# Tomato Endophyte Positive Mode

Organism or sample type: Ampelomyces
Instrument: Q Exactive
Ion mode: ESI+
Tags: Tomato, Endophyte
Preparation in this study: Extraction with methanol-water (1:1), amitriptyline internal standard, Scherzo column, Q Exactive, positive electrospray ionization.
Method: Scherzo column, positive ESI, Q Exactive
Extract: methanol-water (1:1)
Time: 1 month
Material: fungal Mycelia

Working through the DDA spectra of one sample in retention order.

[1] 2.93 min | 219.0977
(74.060;108) C3H8NO+ (loss of C5H7NO4)
(76.040;30)
(84.045;421) C4H6NO+ (loss of C4H9NO4)
(85.011;50)
(86.097;179) C5H12N+ (loss of C3H3NO5)
(88.039;463) C3H6NO2+ (loss of C5H9NO3)
(90.055;114) C3H8NO2+ (loss of C5H7NO3)
(100.039;64) C4H6NO2+ (loss of C4H9NO3)
(102.037;90)
(102.055;219) C4H8NO2+ (loss of C4H7NO3)
(130.050;1000) C5H8NO3+ (loss of C3H7NO2)
(131.081;44) C5H11N2O2+ (loss of C3H4O3)
(132.102;160) C6H14NO2+ (loss of C2HNO3)
(173.092;73) C7H13N2O3+ (loss of CH2O2)
(173.129;89)
(177.087;48) C6H13N2O4+ (loss of C2H2O)
(202.071;30)
(219.098;103) C8H15N2O5+ (precursor)
ID: Likely formula C8H14N2O5 ([M+H]+, ion C8H15N2O5+). Estimated probability 0.99.
Possible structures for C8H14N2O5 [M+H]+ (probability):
  8% CC(=O)NC(CNC(C)C(=O)O)C(=O)O (in silico)
  6% Alanine glutamate, CC(N)C(=O)NC(CCC(=O)O)C(=O)O
  4% CC(=O)NC(COC(=O)C(C)N)C(=O)O (in silico)
  82% something else

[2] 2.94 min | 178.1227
(91.054;415) C7H7+ (loss of C4H9NO)
(95.049;20)
(119.049;798) C8H7O+ (loss of C3H9N)
(129.031;19)
(150.055;83)
(172.942;55)
(178.123;1000) C11H16NO+ (precursor)
ID: Ion formula C11H16NO+; adduct and structure open. Estimated probability 1.00.
Possible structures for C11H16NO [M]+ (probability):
  12% [(E)-2-(4-hydroxyphenyl)ethenyl]-trimethylazanium, C[N+](C)(C)C=Cc1ccc(O)cc1
  10% trimethyl(phenacyl)azanium, C[N+](C)(C)CC(=O)c1ccccc1
  6% trimethyl-(4-methylbenzoyl)azanium, Cc1ccc(C(=O)[N+](C)(C)C)cc1
  5% (2-formylphenyl)methyl-trimethylazanium, C[N+](C)(C)Cc1ccccc1C=O
  67% something else

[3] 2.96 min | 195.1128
(70.065;159) C4H8N+ (loss of C6H7NO2)
(98.060;113) C5H8NO+ (loss of C5H7NO)
(122.096;21)
(125.071;629) C6H9N2O+ (loss of C4H6O)
(135.044;24)
(136.047;47)
(153.066;73) C7H9N2O2+ (loss of C3H6)
(166.946;20)
(167.118;208) C9H15N2O+ (loss of CO)
(171.077;18)
(172.943;16)
(177.055;19)
(184.957;57)
(190.953;25)
(195.113;1000) C10H15N2O2+ (precursor)
ID: Likely formula C10H14N2O2 ([M+H]+, ion C10H15N2O2+). Likely class: Carboxylic acids and derivatives. Estimated probability 0.93.
Possible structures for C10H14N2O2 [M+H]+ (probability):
  28% O=C1C2CCCN2C(=O)C2CCCN12
  18% C=CCC1NC(=O)C2CCCN2C1=O
  54% something else

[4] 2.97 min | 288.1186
(70.029;43) C3H4NO+
(70.065;364) C4H8N+
(74.024;35)
(84.045;21)
(99.055;40) C4H7N2O+ (loss of C7H11NO5)
(100.039;25)
(116.071;1000) C5H10NO2+ (loss of C6H8N2O4)
(127.050;98) C5H7N2O2+ (loss of C6H11NO4)
(128.034;21)
(145.061;93) C5H9N2O3+ (loss of C6H9NO3)
(173.056;62) C6H9N2O4+ (loss of C5H9NO2)
(173.092;129) C7H13N2O3+ (loss of C4H5NO3)
(224.103;129) C10H14N3O3+ (loss of CH2O2 + H2O)
(270.108;67) C11H16N3O5+ (loss of H2O)
(288.119;29) C11H18N3O6+ (precursor)
ID: Likely formula C11H17N3O6 ([M+H]+, ion C11H18N3O6+). Estimated probability 0.99.
Possible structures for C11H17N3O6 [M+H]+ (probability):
  27% Asp-Gly-Pro, NC(CC(=O)O)C(=O)NCC(=O)N1CCCC1C(=O)O
  9% NC(CC(=O)NCC(=O)N1CCCC1C(=O)O)C(=O)O (in silico)
  64% something else

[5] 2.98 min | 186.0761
(70.066;21)
(80.050;20)
(81.034;40) C5H5O+ (loss of C3H7NO3)
(84.045;81) C4H6NO+ (loss of C4H6O3)
(85.029;42) C4H5O2+ (loss of C4H7NO2)
(96.044;194) C5H6NO+ (loss of C3H6O3)
(97.028;58) C5H5O2+ (loss of C3H7NO2)
(98.060;130) C5H8NO+ (loss of C3H4O3)
(99.044;21)
(109.028;64) C6H5O2+ (loss of C2H7NO2)
(114.055;86) C5H8NO2+ (loss of C3H4O2)
(126.055;275) C6H8NO2+ (loss of C2H4O2)
(127.039;36)
(138.055;1000) C7H8NO2+ (loss of CH4O2)
(144.066;362) C6H10NO3+ (loss of C2H2O)
(168.066;117) C8H10NO3+ (loss of H2O)
(186.076;146) C8H12NO4+ (precursor)
ID: Ion formula C8H12NO4+; adduct and structure open. Estimated probability 1.00.

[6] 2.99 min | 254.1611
(70.065;66) C4H8N+ (loss of C7H12N4O2)
(98.060;60) C5H8NO+ (loss of C6H12N4O)
(125.071;95) C6H9N2O+ (loss of C5H11N3O)
(167.118;158) C9H15N2O+ (loss of C2H5N3O)
(194.129;118) C10H16N3O+ (loss of CH4N2O)
(195.113;1000) C10H15N2O2+ (loss of CH5N3)
(237.135;47) C11H17N4O2+ (loss of NH3)
(254.161;765) C11H20N5O2+ (precursor)
ID: Ion formula C11H20N5O2+; adduct and structure open. Estimated probability 1.00.

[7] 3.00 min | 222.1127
(84.045;17)
(91.054;416) C7H7+ (loss of C5H9NO3)
(107.049;80) C7H7O+ (loss of C5H9NO2)
(118.041;133) C8H6O+•
(119.049;714) C8H7O+ (loss of C4H9NO2)
(135.044;385) C8H7O2+ (loss of C4H9NO)
(163.039;181) C9H7O3+ (loss of C3H9N)
(178.123;523) C11H16NO+ (loss of CO2)
(222.113;1000) C12H16NO3+ (precursor)
ID: Ion formula C12H16NO3+; adduct and structure open. Estimated probability 1.00.

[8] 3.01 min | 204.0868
(81.034;30)
(84.045;606) C4H6NO+ (loss of C4H8O4)
(86.097;51) C5H12N+ (loss of C3H2O5)
(87.100;33)
(96.044;192) C5H6NO+ (loss of C3H8O4)
(97.029;63) C5H5O2+ (loss of C3H9NO3)
(98.060;115) C5H8NO+ (loss of C3H6O4)
(109.028;55) C6H5O2+ (loss of C2H9NO3)
(114.055;24)
(126.055;673) C6H8NO2+ (loss of C2H6O3)
(127.039;33)
(132.102;35)
(133.105;31)
(138.055;1000) C7H8NO2+ (loss of CH6O3)
(144.066;316) C6H10NO3+ (loss of C2H4O2)
(168.066;99) C8H10NO3+ (loss of 2 H2O)
(186.076;45) C8H12NO4+ (loss of H2O)
(204.087;62) C8H14NO5+ (precursor)
ID: Ion formula C8H14NO5+; adduct and structure open. Estimated probability 1.00.

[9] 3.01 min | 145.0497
(71.049;235) C4H7O+ (loss of C2H2O3)
(81.034;100) C5H5O+ (loss of CH2O2 + H2O)
(83.013;26)
(85.029;88) C4H5O2+ (loss of C2H4O2)
(86.097;66)
(97.008;23)
(99.044;1000) C5H7O2+ (loss of CH2O2)
(101.023;20)
(121.966;49)
(122.019;134)
(127.039;216) C6H7O3+ (loss of H2O)
(128.107;32)
(145.050;165) C6H9O4+ (precursor)
ID: Ion formula C6H9O4+; adduct and structure open. Estimated probability 1.00.

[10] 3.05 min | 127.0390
(71.049;113) C4H7O+ (loss of C2O2)
(81.034;267) C5H5O+ (loss of CH2O2)
(81.070;11)
(82.065;12)
(83.013;14) C4H3O2+ (loss of C2H4O)
(83.049;12)
(84.045;19)
(85.028;23) C4H5O2+ (loss of C2H2O)
(85.048;8)
(97.028;11)
(99.044;191) C5H7O2+ (loss of CO)
(109.028;392) C6H5O2+ (loss of H2O)
(110.024;43)
(116.973;15)
(127.039;1000) C6H7O3+ (precursor)
ID: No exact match. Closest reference: a known compound, Cc1cc(O)c(C)o1 ([M+H]+ 113.0597), shifted by +13.9793 (+O -H2). That gives C6H6O3 ([M+H]+). Suggests CH2 oxidized to a carbonyl. Treat the relationship as a lead only. Possibly an in-source product of 9.

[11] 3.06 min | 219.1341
(74.060;99) C3H8NO+ (loss of C6H11NO3)
(76.040;28)
(84.045;409) C4H6NO+ (loss of C5H13NO3)
(84.960;32)
(86.097;248) C5H12N+ (loss of C4H7NO4)
(88.039;428) C3H6NO2+ (loss of C6H13NO2)
(90.055;106) C3H8NO2+ (loss of C6H11NO2)
(100.039;64) C4H6NO2+ (loss of C5H13NO2)
(102.037;38)
(102.055;214) C4H8NO2+ (loss of C5H11NO2)
(130.050;1000) C5H8NO3+ (loss of C4H11NO)
(131.081;46) C5H11N2O2+ (loss of C4H8O2)
(132.102;224) C6H14NO2+ (loss of C3H5NO2)
(173.092;78) C7H13N2O3+ (loss of C2H6O)
(173.128;127) C8H17N2O2+ (loss of CH2O2)
(177.087;46) C6H13N2O4+ (loss of C3H6)
(202.071;32)
(219.132;42) C9H19N2O4+ (precursor)
ID: Likely formula C9H18N2O4 ([M+H]+, ion C9H19N2O4+). Likely class: Carboxylic acids and derivatives. Estimated probability 0.99.

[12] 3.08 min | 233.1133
(70.029;286) C3H4NO+ (loss of C6H13NO4)
(72.081;1000) C4H10N+ (loss of C5H7NO5)
(74.024;266) C2H4NO2+ (loss of C7H13NO3)
(74.060;211) C3H8NO+ (loss of C6H9NO4)
(86.097;73) C5H12N+ (loss of C4H5NO5)
(88.039;42) C3H6NO2+ (loss of C6H11NO3)
(111.044;25)
(116.071;31)
(118.086;306) C5H12NO2+ (loss of C4H5NO3)
(128.071;36)
(132.102;60) C6H14NO2+ (loss of C3H3NO3)
(134.081;43) C5H12NO3+ (loss of C4H5NO2)
(141.102;143) C7H13N2O+ (loss of C2H4O4)
(169.097;24)
(170.081;38)
(187.108;692) C8H15N2O3+ (loss of CH2O2)
(194.941;24)
(233.113;152) C9H17N2O5+ (precursor)
ID: Likely formula C9H16N2O5 ([M+H]+, ion C9H17N2O5+). Estimated probability 0.99.
Possible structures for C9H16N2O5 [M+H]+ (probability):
  15% CC(C)C(NC(=O)CC(N)C(=O)O)C(=O)O
  6% Aspartyl-Valine, CC(C)C(NC(=O)C(N)CC(=O)O)C(=O)O
  79% something else

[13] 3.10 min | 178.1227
(86.060;121) C4H8NO+ (loss of C7H8)
(88.039;97)
(91.054;417) C7H7+ (loss of C4H9NO)
(104.071;17)
(114.055;31)
(119.049;769) C8H7O+ (loss of C3H9N)
(129.031;16)
(132.066;294)
(150.055;81)
(172.940;34)
(172.953;19)
(178.123;1000) C11H16NO+ (precursor)
ID: Ion formula C11H16NO+; adduct and structure open. Estimated probability 1.00.

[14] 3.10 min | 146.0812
(72.081;198) C4H10N+ (loss of C2H2O3)
(81.034;77) C5H5O+ (loss of CH7NO2)
(82.065;56) C5H8N+ (loss of CH2O2 + H2O)
(83.049;67) C5H7O+ (loss of CH5NO2)
(86.060;1000) C4H8NO+ (loss of C2H4O2)
(86.097;121)
(87.044;93) C4H7O2+ (loss of C2H5NO)
(99.044;47) C5H7O2+ (loss of CH5NO)
(100.047;165)
(100.076;53) C5H10NO+ (loss of CH2O2)
(110.060;61) C6H8NO+ (loss of 2 H2O)
(111.044;55) C6H7O2+ (loss of H2O + NH3)
(112.112;65)
(118.967;117)
(123.965;45)
(128.042;39)
(128.071;99) C6H10NO2+ (loss of H2O)
(146.081;157) C6H12NO3+ (precursor)
ID: Likely formula C6H11NO3 ([M+H]+, ion C6H12NO3+). Estimated probability 1.00.
Possible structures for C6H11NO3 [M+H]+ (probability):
  20% 4-acetamidobutanoate, CC(=O)NCCCC(=O)O
  3% NC1COC2C(O)COC12
  77% something else

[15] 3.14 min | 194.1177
(84.044;44) C4H6NO+ (loss of C7H10O)
(98.060;26)
(107.049;112) C7H7O+ (loss of C4H9NO)
(130.050;23)
(135.044;976) C8H7O2+ (loss of C3H9N)
(148.062;20)
(148.076;78) C9H10NO+ (loss of C2H6O)
(166.086;21)
(176.071;23)
(194.118;1000) C11H16NO2+ (precursor)
ID: Ion formula C11H16NO2+; adduct and structure open. Estimated probability 0.99.

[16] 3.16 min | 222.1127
(84.045;16)
(91.054;446) C7H7+ (loss of C5H9NO3)
(107.049;63) C7H7O+ (loss of C5H9NO2)
(118.041;125) C8H6O+•
(119.049;733) C8H7O+ (loss of C4H9NO2)
(120.966;57)
(124.037;31)
(135.044;395) C8H7O2+ (loss of C4H9NO)
(163.039;192) C9H7O3+ (loss of C3H9N)
(178.123;524) C11H16NO+ (loss of CO2)
(222.113;1000) C12H16NO3+ (precursor)
ID: Ion formula C12H16NO3+; adduct and structure open. Estimated probability 1.00.

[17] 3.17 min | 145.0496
(71.049;275) C4H7O+ (loss of C2H2O3)
(81.034;96) C5H5O+ (loss of CH2O2 + H2O)
(83.013;28)
(85.029;90) C4H5O2+ (loss of C2H4O2)
(86.060;22)
(86.097;64)
(97.008;21)
(99.044;1000) C5H7O2+ (loss of CH2O2)
(121.966;46)
(122.019;138)
(127.039;207) C6H7O3+ (loss of H2O)
(128.107;28)
(145.050;156) C6H9O4+ (precursor)
ID: Ion formula C6H9O4+; adduct and structure open. Estimated probability 1.00.

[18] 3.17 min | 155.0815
(70.065;262) C4H8N+ (loss of C3H3NO2)
(72.937;7)
(82.065;111) C5H8N+ (loss of C2H3NO2)
(85.040;11) C3H5N2O+ (loss of C4H6O)
(98.060;11) C5H8NO+ (loss of C2H3NO)
(99.092;72) C5H11N2+ (loss of C2O2)
(113.964;8)
(127.087;210) C6H11N2O+ (loss of CO)
(131.974;7)
(155.082;1000) C7H11N2O2+ (precursor)
ID: [M+H]+ of C7H10N2O2: Cyclo-prolylglycine, O=C1NCC(=O)N2CCCC12, or an isomer much like it. Estimated probability 0.92.
Possible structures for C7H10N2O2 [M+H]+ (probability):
  92% Cyclo-prolylglycine, O=C1NCC(=O)N2CCCC12
  8% something else

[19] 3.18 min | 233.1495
(70.029;181) C3H4NO+ (loss of C7H17NO3)
(72.081;661) C4H10N+ (loss of C6H11NO4)
(74.024;178) C2H4NO2+ (loss of C8H17NO2)
(74.060;1000) C3H8NO+ (loss of C7H13NO3)
(84.045;195) C4H6NO+ (loss of C6H15NO3)
(86.097;317) C5H12N+ (loss of C5H9NO4)
(111.044;70) C6H7O2+ (loss of C4H14N2O2)
(118.086;218) C5H12NO2+ (loss of C5H9NO2)
(128.071;494) C6H10NO2+ (loss of C4H11NO2)
(130.050;288) C5H8NO3+ (loss of C5H13NO)
(132.102;292) C6H14NO2+ (loss of C4H7NO2)
(141.102;98) C7H13N2O+ (loss of C3H8O3)
(173.092;83) C7H13N2O3+ (loss of C3H8O)
(187.108;562) C8H15N2O3+ (loss of C2H6O)
(187.144;227) C9H19N2O2+ (loss of CH2O2)
(194.941;53)
(215.103;77)
(233.149;123) C10H21N2O4+ (precursor)
ID: Likely formula C10H20N2O4 ([M+H]+, ion C10H21N2O4+). Likely class: Carboxylic acids and derivatives. Estimated probability 0.99.

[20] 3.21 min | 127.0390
(71.049;114) C4H7O+ (loss of C2O2)
(81.034;274) C5H5O+ (loss of CH2O2)
(81.070;11)
(82.065;12)
(83.013;17) C4H3O2+ (loss of C2H4O)
(83.049;14)
(84.045;20)
(84.992;11) C3HO3+ (loss of C3H6)
(85.028;23) C4H5O2+ (loss of C2H2O)
(99.044;198) C5H7O2+ (loss of CO)
(109.029;444) C6H5O2+ (loss of H2O)
(110.024;48)
(116.973;19)
(127.039;1000) C6H7O3+ (precursor)
ID: Level 3: related to the [M+H]+ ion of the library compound, Cc1cc(O)c(C)o1, with +O -H2 (+13.9793 Da). So [M+H]+ of C6H6O3. Likely change: CH2 oxidized to a carbonyl. The scaffold is a hypothesis. Possibly an in-source product of 17.

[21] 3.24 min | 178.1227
(86.060;172) C4H8NO+ (loss of C7H8)
(88.039;65)
(91.054;435) C7H7+ (loss of C4H9NO)
(114.055;34)
(119.049;792) C8H7O+ (loss of C3H9N)
(122.060;16)
(132.066;248)
(150.055;61)
(172.941;40)
(178.123;1000) C11H16NO+ (precursor)
ID: Ion formula C11H16NO+; adduct and structure open. Estimated probability 1.00.

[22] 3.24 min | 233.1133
(72.081;112) C4H10N+ (loss of C5H7NO5)
(74.060;1000) C3H8NO+ (loss of C6H9NO4)
(84.045;176) C4H6NO+ (loss of C5H11NO4)
(86.097;340) C5H12N+ (loss of C4H5NO5)
(101.071;48) C4H9N2O+ (loss of C5H8O4)
(111.044;59) C6H7O2+ (loss of C3H10N2O3)
(128.071;434) C6H10NO2+ (loss of C3H7NO3)
(130.050;279) C5H8NO3+ (loss of C4H9NO2)
(132.102;280) C6H14NO2+ (loss of C3H3NO3)
(173.092;77) C7H13N2O3+ (loss of C2H4O2)
(174.076;37)
(187.108;74) C8H15N2O3+ (loss of CH2O2)
(187.144;232)
(191.103;39)
(194.941;40)
(197.092;39)
(215.103;62) C9H15N2O4+ (loss of H2O)
(215.139;52)
ID: Likely formula C9H16N2O5 ([M+H]+, ion C9H17N2O5+). Estimated probability 0.94.

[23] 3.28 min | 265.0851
(76.022;222) C2H6NS+ (loss of C7H11NO5)
(84.045;1000) C4H6NO+ (loss of C5H11NO4S)
(86.990;146) C3H3OS+ (loss of C6H14N2O4)
(91.021;25)
(102.055;39) C4H8NO2+ (loss of C5H9NO3S)
(119.016;413) C4H7O2S+ (loss of C5H10N2O3)
(119.053;240)
(130.050;290) C5H8NO3+ (loss of C4H9NO2S)
(136.043;1000) C4H10NO2S+ (loss of C5H7NO3)
(142.032;179) C6H8NOS+ (loss of C3H9NO4)
(170.027;30) C7H8NO2S+ (loss of C2H9NO3)
(202.053;146) C8H12NO3S+ (loss of CH5NO2)
(248.059;164) C9H14NO5S+ (loss of NH3)
(265.085;133) C9H17N2O5S+ (precursor)
ID: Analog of gamma-Glutamylcysteine (NC(CCC(=O)NC(CS)C(=O)O)C(=O)O); mass difference +14.0157, +CH2. Formula C9H16N2O5S, [M+H]+. Most simply one more CH2 (methylated form or homolog), position undetermined. The scaffold is a hypothesis.

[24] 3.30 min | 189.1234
(75.056;94) C2H7N2O+ (loss of C6H10O2)
(84.081;22)
(86.097;1000) C5H12N+ (loss of C3H5NO3)
(132.102;385) C6H14NO2+ (loss of C2H3NO)
(143.118;395) C7H15N2O+ (loss of CH2O2)
ID: Likely formula C8H16N2O3 ([M+H]+, ion C8H17N2O3+). Estimated probability 0.98.
Possible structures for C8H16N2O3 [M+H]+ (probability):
  16% Gly-Ile, CCC(C)C(NC(=O)CN)C(=O)O
  12% Gly-Leu, CC(C)CC(NC(=O)CN)C(=O)O
  72% something else

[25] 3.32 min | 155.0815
(70.065;291) C4H8N+ (loss of C3H3NO2)
(72.937;6)
(82.065;120) C5H8N+ (loss of C2H3NO2)
(85.040;14) C3H5N2O+ (loss of C4H6O)
(98.060;11)
(99.092;76) C5H11N2+ (loss of C2O2)
(111.055;32) C5H7N2O+ (loss of C2H4O)
(127.087;212) C6H11N2O+ (loss of CO)
(155.082;1000) C7H11N2O2+ (precursor)
ID: [M+H]+ of C7H10N2O2: Cyclo-prolylglycine, O=C1NCC(=O)N2CCCC12, or an isomer much like it. Estimated probability 0.92.
Possible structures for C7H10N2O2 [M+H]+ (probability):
  92% Cyclo-prolylglycine, O=C1NCC(=O)N2CCCC12
  8% something else

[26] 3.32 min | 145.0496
(71.049;252) C4H7O+ (loss of C2H2O3)
(81.034;91) C5H5O+ (loss of CH2O2 + H2O)
(83.013;30)
(85.029;85) C4H5O2+ (loss of C2H4O2)
(86.097;60)
(97.008;27)
(99.044;1000) C5H7O2+ (loss of CH2O2)
(121.966;58)
(122.019;152)
(127.039;225) C6H7O3+ (loss of H2O)
(128.107;33)
(145.050;160) C6H9O4+ (precursor)
ID: Ion formula C6H9O4+; adduct and structure open. Estimated probability 1.00.

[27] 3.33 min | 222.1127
(91.054;434) C7H7+ (loss of C5H9NO3)
(107.049;70) C7H7O+ (loss of C5H9NO2)
(118.041;120) C8H6O+•
(119.049;717) C8H7O+ (loss of C4H9NO2)
(135.044;370) C8H7O2+ (loss of C4H9NO)
(140.034;22)
(158.045;28)
(163.039;184) C9H7O3+ (loss of C3H9N)
(165.025;21)
(178.123;555) C11H16NO+ (loss of CO2)
(222.113;1000) C12H16NO3+ (precursor)
ID: Ion formula C12H16NO3+; adduct and structure open. Estimated probability 1.00.

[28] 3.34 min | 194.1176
(98.060;27)
(107.049;127) C7H7O+ (loss of C4H9NO)
(135.044;1000) C8H7O2+ (loss of C3H9N)
(148.076;28)
(166.086;21)
(184.956;29)
(194.118;994) C11H16NO2+ (precursor)
ID: Ion formula C11H16NO2+; adduct and structure open. Estimated probability 0.99.

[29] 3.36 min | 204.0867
(72.081;143)
(73.084;62)
(84.045;940) C4H6NO+ (loss of C4H8O4)
(85.029;64)
(86.097;100)
(87.100;59)
(96.044;164) C5H6NO+ (loss of C3H8O4)
(97.029;90) C5H5O2+ (loss of C3H9NO3)
(98.060;155) C5H8NO+ (loss of C3H6O4)
(114.055;62)
(126.055;1000) C6H8NO2+ (loss of C2H6O3)
(132.102;79)
(133.106;61)
(138.055;542) C7H8NO2+ (loss of CH6O3)
(144.066;302) C6H10NO3+ (loss of C2H4O2)
(168.065;71) C8H10NO3+ (loss of 2 H2O)
(181.011;70)
(204.086;99) C8H14NO5+ (precursor)
ID: Level 2: N-acetylglucosamine | C8H15NO6 | [M+H-H2O]+ | CC(O)=NC1C(O)OC(CO)C(O)C1O The isomer N-Acetyl-D-Mannosamine (CC(=O)NC(C=O)C(O)C(O)C(O)CO) fits about as well.
